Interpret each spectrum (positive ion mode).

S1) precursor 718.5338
577.5170  100.0 <C37H69O4+ loss of C2H8NO4P>
578.5222  53.4
57.0690  35.5 <C4H9+>
81.0686  20.3
282.2780  16.1 <C18H36NO+>
265.2532  12.9 <C18H33O+>
71.0846  11.8 <C5H11+>
242.9232  11.6
579.5312  9.0
90.9766  8.3
Interpretation: Fragments are those of a phosphatidylethanolamine. Mass fits PE 34:1, C39H76NO8P, as [M+H]+. Sum composition; the individual chains are not resolved. Observed at 20.2 min.

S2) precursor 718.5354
577.5186  100.0 <C37H69O4+ loss of C2H8NO4P>
578.5226  46.0
69.0692  17.7 <C5H9+>
81.0692  15.5 <C6H9+>
579.5250  15.0
90.9766  13.8
95.0858  8.9 <C7H11+>
67.0529  7.2
123.1172  6.9 <C9H15+>
670.4521  6.9
Interpretation: Fragments are those of a phosphatidylethanolamine. Mass fits PE 34:1, C39H76NO8P, as [M+H]+. Observed at 20.2 min.

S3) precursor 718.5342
577.5196  100.0 <C37H69O4+ loss of C2H8NO4P>
578.5195  40.3
69.0694  13.5 <C5H9+>
57.0692  13.0 <C4H9+>
71.0842  11.0
242.9247  10.4
90.9766  8.3
313.2693  6.8
579.5223  6.5
142.9390  6.2
Interpretation: phosphatidylethanolamine; PE 34:1; C39H76NO8P; [M+H]+. Only the total of carbons and double bonds is known. Observed at 20.2 min.

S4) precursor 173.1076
173.1073  100.0 <C11H13N2+ precursor>
131.0605  13.1 <C8H7N2+ loss of C3H6>
70.0655  9.9 <C4H8N+ loss of C7H5N>
55.0545  8.8 <C4H7+ loss of C7H6N2>
144.0665  8.6
91.0529  8.2
115.0547  8.2 <C9H7+ loss of C2H6N2>
65.0389  7.7 <C5H5+ loss of C6H8N2>
118.0636  7.3
68.0499  7.1 <C4H6N+ loss of C7H7N>
Interpretation: Composition C11H13N2+; not identified further. Observed at 20.3 min.

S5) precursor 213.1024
213.1030  100.0 <C13H13N2O+ precursor>
169.0759  45.2 <C11H9N2+ loss of C2H4O>
170.0829  26.5
198.0798  18.9 <C12H10N2O+•>
128.0506  10.7 <C9H6N+ loss of C4H7NO>
65.0392  8.2
155.0595  3.8 <C10H7N2+ loss of C3H6O>
Interpretation: Putatively Harmine (C13H12N2O, [M+H]+): c1(OC)ccc2c(c1)[nH]c1c(C)nccc12 Regioisomers cannot be ruled out by MS2. Belongs to Alkaloids and derivatives / Harmala alkaloids. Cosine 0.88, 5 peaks. Observed at 20.3 min.

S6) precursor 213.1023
213.1026  100.0 <C13H13N2O+ precursor>
169.0762  65.4 <C11H9N2+ loss of C2H4O>
198.0792  29.1 <C12H10N2O+•>
170.0843  26.9 <C11H10N2+•>
199.0833  13.8
144.0667  9.0
143.0593  8.5
171.0867  6.8
153.0251  6.1
143.0734  5.5
Interpretation: C13H12N2O, [M+H]+: Harmine or an isomer (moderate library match). COc1ccc2c(c1)[nH]c1c(C)nccc12. Compound class: Harmala alkaloids. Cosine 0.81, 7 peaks. Observed at 20.3 min.

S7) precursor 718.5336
577.5193  100.0 <C37H69O4+ loss of C2H8NO4P>
578.5219  49.2
90.9762  14.8
95.0853  14.5 <C7H11+>
242.9243  13.4
579.5231  12.8
158.9638  12.5
226.9501  12.2
69.0694  12.1 <C5H9+>
85.1020  10.2 <C6H13+>
Interpretation: [M+H]+ of PE 34:1, C39H76NO8P (rule-based lipid annotation). Observed at 20.4 min.

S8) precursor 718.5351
577.5195  100.0 <C37H69O4+ loss of C2H8NO4P>
578.5204  45.1
57.0694  43.1 <C4H9+>
90.9778  31.4
55.0533  20.2 <C4H7+>
85.1010  15.9 <C6H13+>
93.0701  15.5 <C7H9+>
95.0856  15.3 <C7H11+>
106.9493  15.3
83.0860  13.7 <C6H11+>
Interpretation: Composition C39H77NO8P+; not identified further. Class: Glycerophospholipids. Observed at 20.4 min.

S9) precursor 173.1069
173.1085  100.0 <C11H13N2+ precursor>
144.0692  24.9 <C9H8N2+•>
104.0493  15.5 <C7H6N+ loss of C4H7N>
77.0380  14.6 <C6H5+ loss of C5H8N2>
144.0815  14.2 <C10H10N+ loss of CH3N>
67.0548  11.2 <C5H7+ loss of C6H6N2>
109.1039  9.8
118.0651  9.4 <C8H8N+ loss of C3H5N>
103.0413  9.1 <C7H5N+•>
156.0788  8.0
Interpretation: Composition C11H13N2+; not identified further. Observed at 20.5 min.

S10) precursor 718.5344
577.5154  100.0
578.5240  43.2
57.0692  34.8 <C4H9+>
226.9495  11.9
69.0699  11.7 <C5H9+>
95.0855  11.6 <C7H11+>
85.1071  10.4
252.9756  8.9
81.0693  8.4 <C6H9+>
106.9499  8.4
Interpretation: [M+H]+ of PE 34:1, C39H76NO8P (rule-based lipid annotation). Observed at 20.6 min.

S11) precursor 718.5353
577.5182  100.0 <C37H69O4+ loss of C2H8NO4P>
578.5214  33.2
93.0702  17.1 <C7H9+>
282.2794  16.3 <C18H36NO+>
69.0692  13.6 <C5H9+>
172.9286  12.1
242.9285  11.6
67.0534  10.8 <C5H7+>
95.0863  10.3 <C7H11+>
71.0849  8.1 <C5H11+>
Interpretation: Fragments are those of a phosphatidylethanolamine. Mass fits PE 34:1, C39H76NO8P, as [M+H]+. Only the total of carbons and double bonds is known. Observed at 20.7 min.

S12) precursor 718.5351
577.5194  100.0 <C37H69O4+ loss of C2H8NO4P>
578.5220  72.4
85.1002  19.5
95.0869  17.8
67.0526  16.1
71.0855  15.1 <C5H11+>
242.9249  13.6
81.0690  12.8 <C6H9+>
121.1060  12.5
686.8082  11.3
Interpretation: Level 3: PE 34:1 | C39H76NO8P | [M+H]+. Observed at 20.7 min.

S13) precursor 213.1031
213.1032  100.0 <C13H13N2O+ precursor>
169.0763  76.1 <C11H9N2+ loss of C2H4O>
170.0816  63.2
198.0773  24.4
144.0820  18.5
102.0453  10.1
168.0678  10.1 <C11H8N2+•>
142.0667  9.6
143.0645  7.6
195.1185  7.0
Interpretation: [M+H]+, C13H12N2O, COc1ccc2c(c1)[nH]c1c(C)nccc12, Harmine [level 2] No standard was run, so an isomer is possible. (Harmala alkaloids). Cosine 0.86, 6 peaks. Observed at 20.8 min.

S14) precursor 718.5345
577.5195  100.0 <C37H69O4+ loss of C2H8NO4P>
578.5183  35.2
90.9767  25.6
81.0690  21.9 <C6H9+>
55.0536  21.4 <C4H7+>
239.2381  19.8 <C16H31O+>
227.9529  19.3
69.0688  18.2
95.0858  16.3 <C7H11+>
136.1240  11.9
Interpretation: Fragments are those of a phosphatidylethanolamine. Mass fits PE 34:1, C39H76NO8P, as [M+H]+. Sum composition; the individual chains are not resolved. Observed at 21.0 min.

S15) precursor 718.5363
577.5186  100.0 <C37H69O4+ loss of C2H8NO4P>
226.9523  29.0
242.9263  25.3
69.0685  21.3
90.9755  19.8
578.5253  16.3 <C33H73NO4P+ loss of C6H4O4>
71.0850  13.1 <C5H11+>
56.0577  12.2
161.1188  12.2
81.0632  10.5
Interpretation: Level 3: PE 34:1 | C39H76NO8P | [M+H]+. Only the total of carbons and double bonds is known. Observed at 21.0 min.

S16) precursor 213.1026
213.1023  100.0 <C13H13N2O+ precursor>
169.0757  54.2 <C11H9N2+ loss of C2H4O>
170.0839  32.5 <C11H10N2+•>
198.0794  32.5 <C12H10N2O+•>
144.0791  12.9
142.0641  5.6
143.0619  4.9
93.0576  3.0
114.0439  3.0
199.0795  2.9
Interpretation: [M+H]+, C13H12N2O, COc1ccc2c(c1)[nH]c1c(C)nccc12, Harmine [level 2]. Belongs to Alkaloids and derivatives > Harmala alkaloids. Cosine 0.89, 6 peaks. Observed at 21.6 min.

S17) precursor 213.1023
213.1031  100.0 <C13H13N2O+ precursor>
170.0827  52.8
169.0761  38.7 <C11H9N2+ loss of C2H4O>
198.0790  36.3 <C12H10N2O+•>
155.0601  13.0 <C10H7N2+ loss of C3H6O>
144.0811  11.3 <C10H10N+ loss of C3H3NO>
142.0659  9.6 <C10H8N+ loss of C3H5NO>
115.0530  4.8
168.0664  4.4
93.0608  4.1
Interpretation: [M+H]+, C13H12N2O, COc1ccc2c(c1)[nH]c1c(C)nccc12, Harmine [level 2] No standard was run, so an isomer is possible. Compound class: Alkaloids and derivatives > Harmala alkaloids. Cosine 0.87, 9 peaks. Observed at 21.7 min.

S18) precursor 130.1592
88.1115  100.0 <C5H14N+ loss of C3H6>
130.1593  72.5 <C8H20N+ precursor>
89.1167  21.9
46.0649  16.4 <C2H8N+ loss of C6H12>
109.0481  15.7
69.0465  14.2
Interpretation: Composition C8H20N+; not identified further. Class: Organonitrogen compounds. Observed at 22.0 min.

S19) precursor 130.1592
130.1594  100.0 <C8H20N+ precursor>
88.1114  67.2 <C5H14N+ loss of C3H6>
57.0682  16.5
86.0948  10.5
89.1175  7.1
Interpretation: Composition C8H20N+; not identified further. Class: Organonitrogen compounds. Observed at 22.0 min.

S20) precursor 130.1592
88.1119  100.0 <C5H14N+ loss of C3H6>
130.1585  83.6 <C8H20N+ precursor>
46.0646  21.2 <C2H8N+ loss of C6H12>
60.0433  11.5
86.0954  10.3
59.0593  9.0
70.0722  6.8
71.0850  6.6 <C5H11+ loss of C3H9N>
74.0945  5.1
Interpretation: Composition C8H20N+; not identified further. Class: Organonitrogen compounds. Observed at 22.2 min.

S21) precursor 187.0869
187.0866  100.0 <C11H11N2O+ precursor>
116.0499  10.8 <C8H6N+ loss of C3H5NO>
68.0483  8.7
77.0379  8.5 <C6H5+ loss of C5H6N2O>
57.0688  7.1
92.0484  5.9
115.0537  5.8 <C9H7+ loss of C2H4N2O>
90.0343  4.9 <C6H4N+ loss of C5H7NO>
89.0377  4.1 <C7H5+ loss of C4H6N2O>
78.0458  3.7 <C6H6+•>
Interpretation: Composition C11H11N2O+; not identified further. Observed at 22.2 min.

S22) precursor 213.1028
213.1016  100.0 <C13H13N2O+ precursor>
198.0783  51.2 <C12H10N2O+•>
169.0762  45.8 <C11H9N2+ loss of C2H4O>
170.0839  39.9 <C11H10N2+•>
144.0806  12.4 <C10H10N+ loss of C3H3NO>
142.0643  11.6 <C10H8N+ loss of C3H5NO>
118.0520  6.6
83.0841  6.4
156.0646  4.4
155.0602  4.0 <C10H7N2+ loss of C3H6O>
Interpretation: [M+H]+ of Harmine (C13H12N2O); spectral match. COc1ccc2c(c1)[nH]c1c(C)nccc12 Stereochemistry is not determined. Class: Harmala alkaloids. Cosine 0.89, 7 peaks. Observed at 22.3 min.

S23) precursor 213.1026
213.1015  100.0 <C13H13N2O+ precursor>
169.0748  56.6
170.0844  46.6 <C11H10N2+•>
198.0780  15.9 <C12H10N2O+•>
155.0598  8.8 <C10H7N2+ loss of C3H6O>
144.0811  8.3 <C10H10N+ loss of C3H3NO>
118.0651  7.8 <C8H8N+ loss of C5H5NO>
199.0830  7.7
103.0547  4.7
171.0875  4.5
Interpretation: [M+H]+, C13H12N2O, c12ccnc(C)c1[nH]c1cc(OC)ccc12, Harmine [level 2] Isomers are not excluded. Compound class: Alkaloids and derivatives / Harmala alkaloids. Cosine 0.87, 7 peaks. Observed at 22.3 min.

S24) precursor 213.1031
213.1032  100.0 <C13H13N2O+ precursor>
169.0759  55.7 <C11H9N2+ loss of C2H4O>
170.0843  40.5 <C11H10N2+•>
198.0801  19.3
171.0855  5.3
145.0707  4.0
144.0678  3.8
144.0793  3.6
114.0469  3.5
168.0676  3.5
Interpretation: Harmine, C13H12N2O, [M+H]+, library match (level 2). SMILES COc1ccc2c(c1)[nH]c1c(C)nccc12 Isomers are not excluded. Compound class: Alkaloids and derivatives > Harmala alkaloids. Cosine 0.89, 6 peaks. Observed at 22.3 min.

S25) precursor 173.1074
173.1076  100.0 <C11H13N2+ precursor>
144.0688  24.6 <C9H8N2+•>
117.0559  20.0
105.0461  13.0
115.0549  8.8 <C9H7+ loss of C2H6N2>
77.0382  8.3 <C6H5+ loss of C5H8N2>
67.0547  7.9 <C5H7+ loss of C6H6N2>
106.0656  6.6 <C7H8N+ loss of C4H5N>
91.0568  6.2
144.0807  5.1 <C10H10N+ loss of CH3N>
Interpretation: Composition C11H13N2+; not identified further. Observed at 22.5 min.

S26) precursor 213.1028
213.1023  100.0 <C13H13N2O+ precursor>
169.0766  49.8 <C11H9N2+ loss of C2H4O>
170.0839  47.2 <C11H10N2+•>
198.0793  26.3 <C12H10N2O+•>
144.0798  20.2
143.0609  7.7
118.0658  7.2 <C8H8N+ loss of C5H5NO>
171.0879  7.0
143.0763  6.8
154.0646  5.3
Interpretation: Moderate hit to Harmine, COc1ccc2c(c1)[nH]c1c(C)nccc12; C13H12N2O as [M+H]+. The formula is firmer than the structure. (Alkaloids and derivatives / Harmala alkaloids). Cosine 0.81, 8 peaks. Observed at 22.5 min.

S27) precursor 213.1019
213.1025  100.0 <C13H13N2O+ precursor>
169.0765  99.7 <C11H9N2+ loss of C2H4O>
170.0845  62.9 <C11H10N2+•>
198.0795  18.9 <C12H10N2O+•>
168.0690  16.8 <C11H8N2+•>
116.0504  8.5
144.0804  7.7 <C10H10N+ loss of C3H3NO>
145.0821  6.7
127.1125  5.2
129.0565  4.9
Interpretation: Level 2: Harmine | C13H12N2O | [M+H]+ | COc1ccc2c(c1)[nH]c1c(C)nccc12. (Alkaloids and derivatives > Harmala alkaloids). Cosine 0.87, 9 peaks. Observed at 22.5 min.

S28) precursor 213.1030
213.1035  100.0 <C13H13N2O+ precursor>
169.0757  42.0 <C11H9N2+ loss of C2H4O>
170.0835  25.2 <C11H10N2+•>
198.0780  22.2 <C12H10N2O+•>
171.0869  12.4
144.0690  8.8
155.0628  8.3
199.0822  7.8
93.0574  6.0 <C6H7N+•>
92.0492  5.7
Interpretation: Level 3: C13H12N2O | [M+H]+ | Harmine or isomer | COc1ccc2c(c1)[nH]c1c(C)nccc12. Belongs to Alkaloids and derivatives > Harmala alkaloids. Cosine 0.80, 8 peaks. Observed at 22.5 min.

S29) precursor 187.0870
187.0865  100.0 <C11H11N2O+ precursor>
89.0383  10.4 <C7H5+ loss of C4H6N2O>
116.0491  7.6 <C8H6N+ loss of C3H5NO>
58.9321  4.6
117.0457  4.4 <C7H5N2+ loss of C4H6O>
104.0548  4.1
115.0544  3.9 <C9H7+ loss of C2H4N2O>
65.0391  3.8 <C5H5+ loss of C6H6N2O>
130.1629  3.7
132.0449  3.4 <C8H6NO+ loss of C3H5N>
Interpretation: C11H11N2O+; most likely C11H10N2O as [M+H]+. No structure assigned. Observed at 22.6 min.
Ranked candidates for C11H10N2O [M+H]+: Deoxyvasicinone, O=c1c2ccccc2nc2n1CCC2: 0.34; not listed: 0.66

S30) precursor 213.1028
213.1024  100.0 <C13H13N2O+ precursor>
170.0832  32.5 <C11H10N2+•>
169.0765  31.3 <C11H9N2+ loss of C2H4O>
198.0792  19.2 <C12H10N2O+•>
171.0858  9.4
144.0689  9.3
144.0804  7.7 <C10H10N+ loss of C3H3NO>
155.0611  6.2 <C10H7N2+ loss of C3H6O>
59.0599  5.6
114.0922  4.0
Interpretation: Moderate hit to Harmine, COc1ccc2c(c1)[nH]c1c(C)nccc12; C13H12N2O as [M+H]+. The formula is firmer than the structure. Compound class: Alkaloids and derivatives > Harmala alkaloids. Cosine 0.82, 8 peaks. Observed at 22.7 min.

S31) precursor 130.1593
88.1122  100.0 <C5H14N+ loss of C3H6>
130.1582  47.8 <C8H20N+ precursor>
59.0606  17.1
62.9280  7.7
46.0634  7.3
47.0680  4.5
47.0420  3.6
Interpretation: Composition C8H20N+; not identified further. Class: Organonitrogen compounds. Observed at 22.8 min.

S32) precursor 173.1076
173.1071  100.0 <C11H13N2+ precursor>
117.0575  11.7 <C8H7N+•>
130.0674  8.4
79.0539  7.3 <C6H7+ loss of C5H6N2>
118.0662  6.6 <C8H8N+ loss of C3H5N>
132.0818  6.6 <C9H10N+ loss of C2H3N>
145.0764  6.3 <C9H9N2+ loss of C2H4>
144.0686  5.7 <C9H8N2+•>
106.0661  5.5 <C7H8N+ loss of C4H5N>
143.0633  4.7
Interpretation: Composition C11H13N2+; not identified further. Observed at 22.9 min.

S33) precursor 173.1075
173.1074  100.0 <C11H13N2+ precursor>
117.0574  18.1 <C8H7N+•>
144.0696  16.4
118.0654  14.1 <C8H8N+ loss of C3H5N>
91.0551  9.7 <C7H7+ loss of C4H6N2>
67.0551  9.1 <C5H7+ loss of C6H6N2>
130.0624  8.1
144.0811  8.1 <C10H10N+ loss of CH3N>
106.0644  7.6 <C7H8N+ loss of C4H5N>
103.0534  7.0 <C8H7+ loss of C3H6N2>
Interpretation: Composition C11H13N2+; not identified further. Class: Diazanaphthalenes. Observed at 23.0 min.

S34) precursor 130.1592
88.1120  100.0 <C5H14N+ loss of C3H6>
130.1586  74.2 <C8H20N+ precursor>
46.0650  30.6 <C2H8N+ loss of C6H12>
60.0438  21.8
59.0586  19.9
74.0958  16.2 <C4H12N+ loss of C4H8>
88.0751  12.9
83.0621  7.8
Interpretation: Composition C8H20N+; not identified further. Class: Organonitrogen compounds. Observed at 23.0 min.

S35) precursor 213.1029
213.1018  100.0 <C13H13N2O+ precursor>
169.0768  61.9 <C11H9N2+ loss of C2H4O>
170.0836  38.1 <C11H10N2+•>
198.0792  37.8 <C12H10N2O+•>
129.0603  6.0
144.0693  5.7
155.0609  5.7 <C10H7N2+ loss of C3H6O>
118.0634  5.3
77.0366  4.9
171.0869  4.9
Interpretation: C13H12N2O, [M+H]+: Harmine or an isomer (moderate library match). COc1ccc2c(c1)[nH]c1c(C)nccc12. Compound class: Alkaloids and derivatives > Harmala alkaloids. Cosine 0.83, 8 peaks. Observed at 23.0 min.

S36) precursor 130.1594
130.1595  100.0 <C8H20N+ precursor>
88.1114  57.0 <C5H14N+ loss of C3H6>
46.0656  18.4 <C2H8N+ loss of C6H12>
57.0704  10.2 <C4H9+ loss of C4H11N>
83.0610  7.2
121.9663  7.0
60.0429  6.4
62.9291  4.4
Interpretation: Composition C8H20N+; not identified further. Class: Organonitrogen compounds. Observed at 23.0 min.

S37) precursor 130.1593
88.1114  100.0 <C5H14N+ loss of C3H6>
130.1595  28.0 <C8H20N+ precursor>
60.0439  17.1
46.0627  13.7
59.0578  13.5
62.9980  7.2
72.0802  6.8 <C4H10N+ loss of C4H10>
Interpretation: Composition C8H20N+; not identified further. Class: Organonitrogen compounds. Observed at 23.0 min.

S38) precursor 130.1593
88.1116  100.0 <C5H14N+ loss of C3H6>
130.1604  34.1 <C8H20N+ precursor>
59.0593  17.0
46.0652  12.3 <C2H8N+ loss of C6H12>
74.0958  7.6 <C4H12N+ loss of C4H8>
103.0546  7.6
57.0691  7.2 <C4H9+ loss of C4H11N>
60.0430  7.2
62.9282  2.7
Interpretation: Composition C8H20N+; not identified further. Class: Organonitrogen compounds. Observed at 23.0 min.

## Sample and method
Organism: Pseudomonas aeruginosa
Acquired on: timsTOF Pro
Run details: method: reversed-phase C18 LC-MS, ESI positive, timsTOF Pro; material: bacterial cell pellet; medium: LB medium; strain: isolate F1959; time: grown to OD600 about 2; extract: methanol
Study: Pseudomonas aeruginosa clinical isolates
